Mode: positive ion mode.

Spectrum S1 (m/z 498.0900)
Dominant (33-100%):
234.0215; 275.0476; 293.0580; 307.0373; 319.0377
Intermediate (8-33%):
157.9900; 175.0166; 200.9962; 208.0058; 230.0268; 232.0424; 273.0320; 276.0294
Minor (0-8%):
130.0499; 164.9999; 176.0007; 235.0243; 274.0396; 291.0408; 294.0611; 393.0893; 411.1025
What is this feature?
No annotation. Retention 80 s.

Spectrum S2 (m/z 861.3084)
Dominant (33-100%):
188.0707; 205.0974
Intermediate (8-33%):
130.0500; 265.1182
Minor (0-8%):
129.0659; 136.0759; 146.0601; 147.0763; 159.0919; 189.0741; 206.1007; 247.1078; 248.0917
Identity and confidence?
No annotation. Retention 87 s.

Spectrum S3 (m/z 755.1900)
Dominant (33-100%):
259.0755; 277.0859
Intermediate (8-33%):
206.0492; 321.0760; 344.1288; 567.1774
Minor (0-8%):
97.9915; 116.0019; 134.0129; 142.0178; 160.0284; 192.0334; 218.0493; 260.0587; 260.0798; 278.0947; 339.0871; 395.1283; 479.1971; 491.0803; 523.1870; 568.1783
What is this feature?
Not annotated. Retention 84 s.

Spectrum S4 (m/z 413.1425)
Dominant (33-100%):
136.0619 [C5H6N5+ protonated adenine]; 162.0412 [C6H4N5O+]; 281.0991 [C10H13N6O4+ (piece *n1cnc2c(NC(=O)NC(C(=O)O)C(C)O)ncnc21)]
Intermediate (8-33%):
120.0657 [C4H10NO3+ (piece *NC(C(=O)O)C(C)O)]
Minor (0-8%):
74.0604 [C3H8NO+]; 102.0551 [C4H8NO2+]; 118.0653; 137.0664; 163.0455; 208.0053; 282.1018; 325.0630
What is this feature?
Neutral formula C15H20N6O8 ([M+H]+); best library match N6-Threonylcarbamoyladenosine, SMILES CC(O)C(NC(=O)Nc1ncnc2c1ncn2C1OC(CO)C(O)C1O)C(=O)O. Retention 94 s.

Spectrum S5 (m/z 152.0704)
Dominant (33-100%):
110.0602 [C6H8NO+ (C2H2O lost)]; 134.0602 [C8H8NO+ (H2O lost)]; 152.0708 [C8H10NO2+ (precursor)]
Intermediate (8-33%):
107.0857
Minor (0-8%):
67.0546; 79.0546 [C6H7+ (C2H3NO2 lost)]; 81.0702 [C6H9+ (C2HNO2 lost)]; 91.0545 [C7H7+ (CH3NO2 lost)]; 93.0701 [C7H9+ (CHNO2 lost)]; 95.0129 [C5H3O2+ (C3H7N lost)]; 95.0493; 95.0856; 96.0445 [C5H6NO+ (C3H4O lost)]; 106.0653 [C7H8N+ (CH2O2 lost)]; 107.0493 [C7H7O+ (CH3NO lost)]; 109.0650; 109.1014; 111.0442 [C6H7O2+ (C2H3N lost)]; 111.0636; 123.0807; 125.0598; 135.1170
Which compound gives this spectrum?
Ion formula C8H10NO2+; adduct and structure open. May be an in-source fragment. Estimated probability 1.00. Retention 83 s.

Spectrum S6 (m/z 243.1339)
Dominant (33-100%):
130.0500 [C5H8NO3+]
Intermediate (8-33%):
69.0703 [C5H9+]; 84.0446 [C4H6NO+]; 114.0915 [C6H12NO+]; 129.0660 [C5H9N2O2+]; 147.0766 [C5H11N2O3+ (C6H8O lost)]
Minor (0-8%):
83.0606 [C4H7N2+]; 84.0810; 85.0286; 86.0966 [C5H12N+]; 97.0649 [C6H9O+]; 101.0711 [C4H9N2O+]; 102.0551; 131.0536; 132.1019; 185.0814; 197.1285 [C10H17N2O2+ (CH2O2 lost)]; 225.1239; 226.1077; 243.1339 [C11H19N2O4+ (precursor)]
Identity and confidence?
Ion C11H19N2O4+, likely [M+H]+ of C11H18N2O4; structure open. Likely class: Carboxylic acids and derivatives. Estimated probability 0.74. Retention 104 s.

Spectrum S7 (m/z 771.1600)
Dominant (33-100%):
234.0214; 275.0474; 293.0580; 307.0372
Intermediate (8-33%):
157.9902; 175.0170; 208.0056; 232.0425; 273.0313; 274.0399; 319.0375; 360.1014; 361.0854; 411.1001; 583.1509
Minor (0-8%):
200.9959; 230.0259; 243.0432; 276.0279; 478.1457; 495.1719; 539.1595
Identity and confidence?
Not annotated. Retention 95 s.

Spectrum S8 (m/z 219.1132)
Dominant (33-100%):
84.0446 [C4H6NO+]; 91.0544 [C7H7+]; 105.0337 [C7H5O+]; 136.0759 [C8H10NO+ (C4H5NO lost)]
Intermediate (8-33%):
56.0500 [C3H6N+]; 70.0655 [C4H8N+]; 72.0812 [C4H10N+]; 83.0606 [C4H7N2+]; 102.0551 [C4H8NO2+]; 160.0430; 210.0441; 219.1135 [C12H15N2O2+ (precursor)]
Minor (0-8%):
60.0449 [C2H6NO+]; 81.0338 [C5H5O+]; 100.0394 [C4H6NO2+]; 101.0234; 101.0711 [C4H9N2O+]; 154.0862 [C8H12NO2+ (C4H3N lost)]; 160.0758 [C10H10NO+ (C2H5NO lost)]; 178.0537; 192.0333; 200.1285
Best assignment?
Ion formula C12H15N2O2+; adduct and structure open. Estimated probability 0.99. Retention 81 s.

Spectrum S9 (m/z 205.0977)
Dominant (33-100%):
146.0602 [C9H8NO+ (C2H5NO lost)]; 188.0708 [C11H10NO2+ (NH3 lost)]
Intermediate (8-33%):
118.0652 [C8H8N+ (C3H5NO2 lost)]; 144.0810 [C10H10N+ (CH3NO2 lost)]; 159.0919 [C10H11N2+ (CH2O2 lost)]
Minor (0-8%):
74.0240 [C2H4NO2+]; 85.0286; 130.0653 [C9H8N+ (C2H5NO2 lost)]; 131.0494; 132.0809 [C9H10N+ (C2H3NO2 lost)]; 142.0653 [C10H8N+ (CH5NO2 lost)]; 147.0639; 160.0759 [C10H10NO+ (CH3NO lost)]; 170.0603 [C11H8NO+ (H2O + NH3 lost)]; 177.1026; 189.0742; 205.0976 [C11H13N2O2+ (precursor)]
Annotation?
[M+H]+ of Tryptophan (C11H12N2O2); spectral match. NC(Cc1c[nH]c2ccccc12)C(=O)O Ambiguous: O=C(O)CNCc1c[nH]c2ccccc12 fits too. Retention 93 s.

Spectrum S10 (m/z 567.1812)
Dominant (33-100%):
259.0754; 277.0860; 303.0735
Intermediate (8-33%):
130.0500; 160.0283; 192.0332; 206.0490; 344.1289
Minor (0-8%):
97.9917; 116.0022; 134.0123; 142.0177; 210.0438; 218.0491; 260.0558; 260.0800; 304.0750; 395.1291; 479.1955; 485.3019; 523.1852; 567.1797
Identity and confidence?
Not annotated. Retention 81 s.

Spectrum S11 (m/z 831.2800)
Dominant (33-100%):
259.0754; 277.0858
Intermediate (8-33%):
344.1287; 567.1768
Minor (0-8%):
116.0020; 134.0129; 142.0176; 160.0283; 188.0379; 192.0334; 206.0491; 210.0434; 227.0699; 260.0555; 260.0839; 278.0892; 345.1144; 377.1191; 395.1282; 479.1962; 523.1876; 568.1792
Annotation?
No confident match or formula. Retention 98 s.

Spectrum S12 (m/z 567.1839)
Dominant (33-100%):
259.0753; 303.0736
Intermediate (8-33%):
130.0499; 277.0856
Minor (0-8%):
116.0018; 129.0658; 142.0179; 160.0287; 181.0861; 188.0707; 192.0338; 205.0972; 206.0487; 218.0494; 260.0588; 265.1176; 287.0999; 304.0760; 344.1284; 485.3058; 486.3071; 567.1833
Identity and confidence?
No confident match or formula. Retention 92 s.

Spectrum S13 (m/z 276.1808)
Dominant (33-100%):
85.0286 [C4H5O2+]; 276.1803 [C13H26NO5+ (precursor)]
Intermediate (8-33%):
60.0813 [C3H10N+]; 103.0391 [C4H7O3+]; 128.0707 [C6H10NO2+]; 145.0497 [C6H9O4+]; 217.1074 [C10H17O5+ (C3H9N lost)]
Minor (0-8%):
55.0548; 69.0703 [C5H9+]; 82.0653; 84.0445; 86.0320; 97.0649 [C6H9O+]; 111.0806 [C7H11O+]; 115.0755 [C6H11O2+]; 128.1070; 129.0658; 130.0499 [C5H8NO3+]; 144.1021 [C7H14NO2+]; 147.0765; 160.0756; 199.0965
Best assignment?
Fragments are those of a acylcarnitine. Mass fits CAR 6:0;O, C13H25NO5, as [M+H]+. Retention 88 s.

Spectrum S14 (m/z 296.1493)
Dominant (33-100%):
85.0286 [C4H5O2+]; 296.1489 [C15H22NO5+ (precursor)]
Intermediate (8-33%):
60.0813 [C3H10N+]; 107.0492 [C7H7O+]; 237.0760 [C12H13O5+ (C3H9N lost)]
Minor (0-8%):
86.0319; 120.0809; 144.1021; 166.0864; 191.1181
What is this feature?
Ion formula C15H22NO5+; adduct and structure open. Likely class: Fatty Acyls. Estimated probability 1.00. Retention 94 s.
Structure candidates for C15H21NO5 [M+H]+, most likely first: 28% 4-hydroxyphenylacetoylcarnitine, C[N+](C)(C)CC(CC(=O)[O-])OC(=O)Cc1ccc(O)cc1 | 3% C[N+](C)(C)CC(CC(=O)[O-])OC(=O)Cc1cccc(O)c1 (in silico) | 69% none of these

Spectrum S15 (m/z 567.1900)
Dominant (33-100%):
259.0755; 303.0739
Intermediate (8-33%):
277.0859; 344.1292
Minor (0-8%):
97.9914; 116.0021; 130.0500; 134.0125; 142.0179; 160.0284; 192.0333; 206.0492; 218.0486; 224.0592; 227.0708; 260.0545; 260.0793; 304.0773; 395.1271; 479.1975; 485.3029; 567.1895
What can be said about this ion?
Not annotated. Retention 103 s.

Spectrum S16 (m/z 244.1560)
Dominant (33-100%):
85.0286 [C4H5O2+]; 130.0500 [C5H8NO3+]
Intermediate (8-33%):
69.0703 [C5H9+]; 83.0494 [C5H7O+]; 84.0446 [C4H6NO+]; 114.0915 [C6H12NO+]; 129.0659; 147.0765; 185.0810 [C9H13O4+ (C3H9N lost)]; 244.1548 [C12H22NO4+ (precursor)]
Minor (0-8%):
60.0813 [C3H10N+]; 83.0605; 84.0810; 86.0318; 86.0966; 97.0649 [C6H9O+]; 101.0599 [C5H9O2+]; 101.0709; 131.0535; 144.1019; 197.1285; 226.1076
Which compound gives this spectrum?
Ion formula C12H22NO4+; adduct and structure open. Estimated probability 1.00. Retention 96 s.

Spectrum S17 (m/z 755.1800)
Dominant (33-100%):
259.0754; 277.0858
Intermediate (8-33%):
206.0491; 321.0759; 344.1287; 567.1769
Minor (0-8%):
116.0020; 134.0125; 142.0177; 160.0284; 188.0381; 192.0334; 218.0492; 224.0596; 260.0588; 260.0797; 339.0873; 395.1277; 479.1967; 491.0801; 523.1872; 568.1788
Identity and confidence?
No annotation. Retention 94 s.

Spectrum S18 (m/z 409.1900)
Dominant (33-100%):
188.0708 [C11H10NO2+]
Intermediate (8-33%):
146.0602 [C9H8NO+]; 205.0975 [C11H13N2O2+]
Minor (0-8%):
84.0445; 118.0651; 130.0500; 132.0810; 144.0811; 159.0919; 189.0742; 206.1009
Annotation?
Ion formula C22H25N4O4+; adduct and structure open. Estimated probability 0.99. Retention 86 s.
Structure candidates for C11H12N2O2 [2M+H]+, most likely first: 30% Tryptophan, NC(Cc1c[nH]c2ccccc12)C(=O)O | 70% none of these

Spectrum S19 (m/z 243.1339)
Dominant (33-100%):
130.0501 [C5H8NO3+]
Intermediate (8-33%):
69.0703 [C5H9+]; 84.0446 [C4H6NO+]; 97.0650 [C6H9O+]; 101.0711 [C4H9N2O+]; 114.0915 [C6H12NO+]; 129.0660 [C5H9N2O2+]; 147.0766 [C5H11N2O3+ (C6H8O lost)]; 226.1078 [C11H16NO4+ (NH3 lost)]; 243.1342 [C11H19N2O4+ (precursor)]
Minor (0-8%):
83.0606 [C4H7N2+]; 85.0286 [C4H5O2+]; 86.0966; 109.0286 [C6H5O2+]; 131.0536; 155.0164; 180.1021; 185.0811; 197.1287 [C10H17N2O2+ (CH2O2 lost)]; 198.1127; 202.0475; 225.1241
Identity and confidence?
Ion formula C11H19N2O4+; adduct and structure open. Estimated probability 1.00. Retention 83 s.

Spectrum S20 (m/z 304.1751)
Dominant (33-100%):
85.0286 [C4H5O2+]; 125.0599 [C7H9O2+]; 143.0705 [C7H11O3+]; 304.1751 [C14H26NO6+ (precursor)]
Intermediate (8-33%):
60.0813 [C3H10N+]; 97.0649 [C6H9O+]; 115.0755 [C6H11O2+]; 161.0811 [C7H13O4+]; 227.0918 [C11H15O5+ (C3H11NO lost)]; 245.1022 [C11H17O6+ (C3H9N lost)]
Minor (0-8%):
69.0703 [C5H9+]; 73.0651; 86.0319; 126.0631; 144.0739; 144.1021 [C7H14NO2+]; 199.0965; 209.0807; 228.0957; 246.1050
What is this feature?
acylcarnitine; CAR 7:1;O2; C14H25NO6; [M+H]+. Retention 94 s.

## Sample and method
Organism: Homo sapiens
Mass spectrometer: Q Exactive
Material: urine
Extract: methanol
Method: C18 positive ESI, Q Exactive
Clinical group: healthy
Data set: Amerindians UrbanizationGradient
Keywords: feces, urine, skin, urban
